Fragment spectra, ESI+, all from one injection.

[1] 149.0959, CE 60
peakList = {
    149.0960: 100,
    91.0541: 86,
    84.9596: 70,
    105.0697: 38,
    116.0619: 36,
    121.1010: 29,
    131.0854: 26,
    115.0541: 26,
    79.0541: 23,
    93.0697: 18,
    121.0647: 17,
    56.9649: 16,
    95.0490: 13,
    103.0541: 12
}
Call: Main product ions: 105.0697 C8H9+, 91.0541 C7H7+. The ion is C10H13O+. (p = 0.98). RT 5.1 min.

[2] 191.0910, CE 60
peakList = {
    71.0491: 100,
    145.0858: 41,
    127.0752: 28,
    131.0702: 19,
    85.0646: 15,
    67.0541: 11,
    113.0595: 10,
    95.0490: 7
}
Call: Ion C8H15O5+, likely [M+H]+ of C8H14O5; structure open. (p = 0.99). RT 5.1 min.
Chance of each structure for C8H14O5 [M+H]+: 3-hydroxy-3-methoxycarbonyl-4-methylpentanoic acid, COC(=O)C(O)(CC(=O)O)C(C)C: 21%; COC(=O)CC(O)(C(=O)O)C(C)C (in silico): 3%; none of these: 76%

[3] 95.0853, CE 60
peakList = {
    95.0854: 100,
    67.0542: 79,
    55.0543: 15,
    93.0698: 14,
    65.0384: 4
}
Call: Main product ions: 67.0542 C5H7+, 65.0384 C5H5+, 55.0543 C4H7+. The ion is C7H11+. (p = 1.00). RT 5.1 min.

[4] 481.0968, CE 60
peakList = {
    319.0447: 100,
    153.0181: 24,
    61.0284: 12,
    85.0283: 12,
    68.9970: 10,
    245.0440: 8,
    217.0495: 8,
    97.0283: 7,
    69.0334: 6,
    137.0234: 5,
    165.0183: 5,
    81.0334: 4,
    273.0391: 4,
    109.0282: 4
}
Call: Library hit: Myricetin-3-O-galactoside; C21H20O13; [M+H]+; O=c1c(OC2OC(CO)C(O)C(O)C2O)c(-c2cc(O)c(O)c(O)c2)oc2cc(O)cc(O)c12. No standard was run, so an isomer is possible. RT 5.0 min.

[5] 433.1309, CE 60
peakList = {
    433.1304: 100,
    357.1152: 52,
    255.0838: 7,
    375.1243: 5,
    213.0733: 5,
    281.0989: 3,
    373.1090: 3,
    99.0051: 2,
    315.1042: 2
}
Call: Ion C16H26NaO12+, likely [M+Na]+ of C16H26O12; structure open. (p = 0.93). RT 5.0 min.

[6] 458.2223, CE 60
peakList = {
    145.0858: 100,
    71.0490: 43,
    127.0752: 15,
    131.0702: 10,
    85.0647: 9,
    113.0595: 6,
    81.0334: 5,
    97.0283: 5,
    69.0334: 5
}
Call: Ion C18H36NO12+, likely [M+NH4]+ of C18H32O12; structure open. (p = 0.86). RT 5.1 min.

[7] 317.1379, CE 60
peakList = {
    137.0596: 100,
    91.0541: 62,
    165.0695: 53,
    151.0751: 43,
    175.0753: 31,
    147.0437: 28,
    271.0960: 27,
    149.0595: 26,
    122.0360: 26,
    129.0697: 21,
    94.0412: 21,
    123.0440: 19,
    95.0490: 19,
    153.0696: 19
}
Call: The ion is C18H21O5+. (p = 1.00). RT 5.3 min.

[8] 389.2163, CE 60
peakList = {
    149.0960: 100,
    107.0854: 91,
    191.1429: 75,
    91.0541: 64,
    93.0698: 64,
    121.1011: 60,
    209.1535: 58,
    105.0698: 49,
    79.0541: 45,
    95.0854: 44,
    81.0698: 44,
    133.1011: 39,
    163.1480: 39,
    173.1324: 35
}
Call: Ion C19H33O8+, likely [M+H]+ of C19H32O8; structure open. (p = 0.94). RT 5.2 min.

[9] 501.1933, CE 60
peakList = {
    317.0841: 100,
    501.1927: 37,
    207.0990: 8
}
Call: Peaks explained: 317.0841 C11H18NaO9+, 207.0990 C10H16NaO3+. Ion C21H34NaO12+, likely [M+Na]+ of C21H34O12; structure open. (p = 0.99). RT 5.3 min.
Chance of each structure for C21H34O12 [M+Na]+: CC(C)(O)C1CC=C(C(=O)OC2OC(COC3OCC(O)C(O)C3O)C(O)C(O)C2O)CC1: 16%; none of these: 84%

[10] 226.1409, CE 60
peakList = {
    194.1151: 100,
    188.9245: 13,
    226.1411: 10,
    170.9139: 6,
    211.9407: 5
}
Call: The ion is C10H21NNaO3+. Another ion of the same compound would help confirm this. (p = 0.90). RT 5.0 min.

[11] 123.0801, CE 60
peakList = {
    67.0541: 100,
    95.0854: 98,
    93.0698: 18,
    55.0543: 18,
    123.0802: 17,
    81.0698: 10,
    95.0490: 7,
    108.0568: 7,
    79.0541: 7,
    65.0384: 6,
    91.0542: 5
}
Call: Peaks explained: 95.0854 C7H11+, 93.0698 C7H9+, 67.0541 C5H7+. Level 3: related to the [M+H]+ ion of Benzyl alcohol, OCc1ccccc1, with +CH2 (+14.0157 Da). 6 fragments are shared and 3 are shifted. Ion C8H11O+, neutral C8H10O. Likely change: one more CH2 (methylated form or homolog). The link is tentative. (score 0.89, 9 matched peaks). RT 5.1 min.

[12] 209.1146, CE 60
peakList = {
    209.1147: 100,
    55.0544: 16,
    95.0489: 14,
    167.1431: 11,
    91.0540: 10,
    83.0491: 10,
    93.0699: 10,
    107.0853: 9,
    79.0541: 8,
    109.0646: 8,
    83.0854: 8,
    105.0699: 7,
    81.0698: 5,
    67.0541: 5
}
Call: Peaks explained: 107.0853 C8H11+, 95.0489 C6H7O+, 93.0699 C7H9+, 91.0540 C7H7+, 83.0491 C5H7O+, 55.0544 C4H7+. The ion is C10H18NaO3+. Possibly formed in the source. (p = 0.92). RT 4.8 min.

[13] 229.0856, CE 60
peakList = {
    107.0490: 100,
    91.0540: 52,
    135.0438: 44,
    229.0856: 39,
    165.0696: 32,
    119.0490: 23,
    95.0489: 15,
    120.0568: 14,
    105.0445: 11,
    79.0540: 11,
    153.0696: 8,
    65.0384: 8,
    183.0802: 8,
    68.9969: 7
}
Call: The ion is C14H13O3+. Likely class: Stilbenes. (p = 1.00). RT 4.9 min.

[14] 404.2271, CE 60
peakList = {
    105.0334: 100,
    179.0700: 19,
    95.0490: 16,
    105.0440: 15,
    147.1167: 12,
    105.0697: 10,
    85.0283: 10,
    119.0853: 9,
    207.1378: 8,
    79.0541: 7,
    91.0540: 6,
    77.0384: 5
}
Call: Ion C19H34NO8+, likely [M+NH4]+ of C19H30O8; structure open. (p = 0.98). RT 5.2 min.

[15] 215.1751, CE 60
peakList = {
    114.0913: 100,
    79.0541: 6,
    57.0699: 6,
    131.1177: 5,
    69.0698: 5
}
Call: Ion C11H23N2O2+, likely [M+H]+ of C11H22N2O2; structure open. (p = 0.99). RT 5.0 min.
Chance of each structure for C11H22N2O2 [M+H]+: 6-(pentanoylamino)hexanamide, CCCCC(=O)NCCCCCC(N)=O: 43%; none of these: 57%

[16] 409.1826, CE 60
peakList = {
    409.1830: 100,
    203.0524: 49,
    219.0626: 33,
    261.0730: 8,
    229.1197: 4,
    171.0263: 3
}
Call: Ion C19H30NaO8+, likely [M+Na]+ of C19H30O8; structure open. (p = 0.98). RT 5.1 min.

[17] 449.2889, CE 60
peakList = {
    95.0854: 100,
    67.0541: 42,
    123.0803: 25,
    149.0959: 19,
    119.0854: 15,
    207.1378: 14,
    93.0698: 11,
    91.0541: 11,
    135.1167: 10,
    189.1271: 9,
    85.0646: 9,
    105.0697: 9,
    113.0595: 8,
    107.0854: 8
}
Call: The ion is C26H41O6+. (p = 1.00). RT 5.1 min.

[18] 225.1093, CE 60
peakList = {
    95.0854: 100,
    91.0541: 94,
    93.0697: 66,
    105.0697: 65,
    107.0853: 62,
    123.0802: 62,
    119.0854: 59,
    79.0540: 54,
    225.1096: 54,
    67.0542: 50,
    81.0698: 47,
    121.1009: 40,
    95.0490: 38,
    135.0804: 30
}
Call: Assigned ions: 123.0802 C8H11O+, 107.0853 C8H11+, 105.0697 C8H9+, 95.0854 C7H11+, 93.0697 C7H9+, 91.0541 C7H7+. Ion C10H18NaO4+, likely [M+Na]+ of C10H18O4; structure open. (p = 0.94). RT 5.0 min.

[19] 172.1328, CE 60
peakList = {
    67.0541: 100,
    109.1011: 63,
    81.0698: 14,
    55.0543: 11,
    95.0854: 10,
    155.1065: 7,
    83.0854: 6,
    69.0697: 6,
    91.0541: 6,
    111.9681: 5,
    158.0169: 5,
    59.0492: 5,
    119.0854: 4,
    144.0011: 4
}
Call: The ion is C9H18NO2+. (p = 1.00). RT 5.0 min.

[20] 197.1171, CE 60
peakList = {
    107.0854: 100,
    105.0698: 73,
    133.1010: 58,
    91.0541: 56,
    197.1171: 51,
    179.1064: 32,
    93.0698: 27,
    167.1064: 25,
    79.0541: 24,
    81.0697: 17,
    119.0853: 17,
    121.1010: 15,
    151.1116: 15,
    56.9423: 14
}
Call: The ion is C11H17O3+. (p = 1.00). RT 5.2 min.

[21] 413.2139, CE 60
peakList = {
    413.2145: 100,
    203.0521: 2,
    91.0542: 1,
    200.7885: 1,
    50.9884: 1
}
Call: Ion C19H34NaO8+, likely [M+Na]+ of C19H34O8; structure open. Another ion of the same compound would help confirm this. (p = 0.92). RT 5.0 min.

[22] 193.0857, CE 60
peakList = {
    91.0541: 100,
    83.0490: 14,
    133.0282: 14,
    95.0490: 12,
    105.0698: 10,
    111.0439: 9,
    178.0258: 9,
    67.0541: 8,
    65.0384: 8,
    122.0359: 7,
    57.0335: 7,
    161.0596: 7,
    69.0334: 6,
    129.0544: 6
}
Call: The ion is C11H13O3+. (p = 1.00). RT 4.9 min.

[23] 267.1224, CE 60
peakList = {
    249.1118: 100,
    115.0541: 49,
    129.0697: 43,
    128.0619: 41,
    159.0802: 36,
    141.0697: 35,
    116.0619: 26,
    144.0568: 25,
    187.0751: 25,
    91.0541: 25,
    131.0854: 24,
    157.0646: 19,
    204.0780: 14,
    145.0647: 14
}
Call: The ion is C14H19O5+. (p = 1.00). RT 5.2 min.

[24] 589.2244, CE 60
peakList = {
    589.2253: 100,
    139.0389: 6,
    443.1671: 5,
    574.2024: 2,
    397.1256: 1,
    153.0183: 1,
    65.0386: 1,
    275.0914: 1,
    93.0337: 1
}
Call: Ion C28H38NaO12+, likely [M+Na]+ of C28H38O12; structure open. (p = 0.99). RT 5.2 min.

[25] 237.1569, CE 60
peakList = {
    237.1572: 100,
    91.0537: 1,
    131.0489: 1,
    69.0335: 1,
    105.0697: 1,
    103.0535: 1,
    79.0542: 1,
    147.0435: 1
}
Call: Ion C11H22N2NaO2+, likely [M+Na]+ of C11H22N2O2; structure open. Another ion of the same compound would help confirm this. (p = 0.92). RT 5.0 min.

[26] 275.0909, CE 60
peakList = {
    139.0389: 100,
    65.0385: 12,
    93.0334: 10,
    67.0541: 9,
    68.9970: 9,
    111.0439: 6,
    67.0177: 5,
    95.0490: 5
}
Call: Ion C15H15O5+, likely [M+H]+ of C15H14O5; structure open. (p = 0.98). RT 5.3 min.

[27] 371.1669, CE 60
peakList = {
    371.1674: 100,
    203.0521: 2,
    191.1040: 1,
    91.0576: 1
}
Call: Main product ions: 203.0521 C6H12NaO6+, 191.1040 C10H16NaO2+. Ion C16H28NaO8+, likely [M+Na]+ of C16H28O8; structure open. (p = 0.99). RT 5.2 min.

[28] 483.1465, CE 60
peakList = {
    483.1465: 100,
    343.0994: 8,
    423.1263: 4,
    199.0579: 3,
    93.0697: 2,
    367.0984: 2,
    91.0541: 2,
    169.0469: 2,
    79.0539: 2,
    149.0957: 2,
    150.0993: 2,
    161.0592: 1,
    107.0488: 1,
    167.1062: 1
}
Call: Ion C20H28NaO12+, likely [M+Na]+ of C20H28O12; structure open. (p = 0.96). RT 5.2 min.

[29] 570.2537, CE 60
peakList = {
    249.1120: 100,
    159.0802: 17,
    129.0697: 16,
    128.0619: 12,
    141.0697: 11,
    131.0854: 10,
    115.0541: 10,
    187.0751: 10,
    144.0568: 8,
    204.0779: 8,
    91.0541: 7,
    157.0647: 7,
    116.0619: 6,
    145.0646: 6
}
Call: Ion C27H40NO12+, likely [M+NH4]+ of C27H36O12; structure open. (p = 0.98). RT 5.2 min.
Chance of each structure for C27H36O12 [M+NH4]+: Lyoniside, COc1cc(C2c3c(cc(OC)c(O)c3OC)CC(CO)C2COC2OCC(O)C(O)C2O)cc(OC)c1O: 23%; COc1cc(C2c3c(cc(OC)c(O)c3OC)CC(COC3OCC(O)C(O)C3O)C2CO)cc(OC)c1O (in silico): 6%; none of these: 71%

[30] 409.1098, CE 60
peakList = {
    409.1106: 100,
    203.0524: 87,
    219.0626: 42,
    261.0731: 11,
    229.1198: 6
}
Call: Ion C17H22NaO10+, likely [M+Na]+ of C17H22O10; structure open. (p = 0.97). RT 5.1 min.

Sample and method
Mass spectrometer: Thermo Q Exactive Orbitrap
Run type: pooled QC
Method: positive mode
Sample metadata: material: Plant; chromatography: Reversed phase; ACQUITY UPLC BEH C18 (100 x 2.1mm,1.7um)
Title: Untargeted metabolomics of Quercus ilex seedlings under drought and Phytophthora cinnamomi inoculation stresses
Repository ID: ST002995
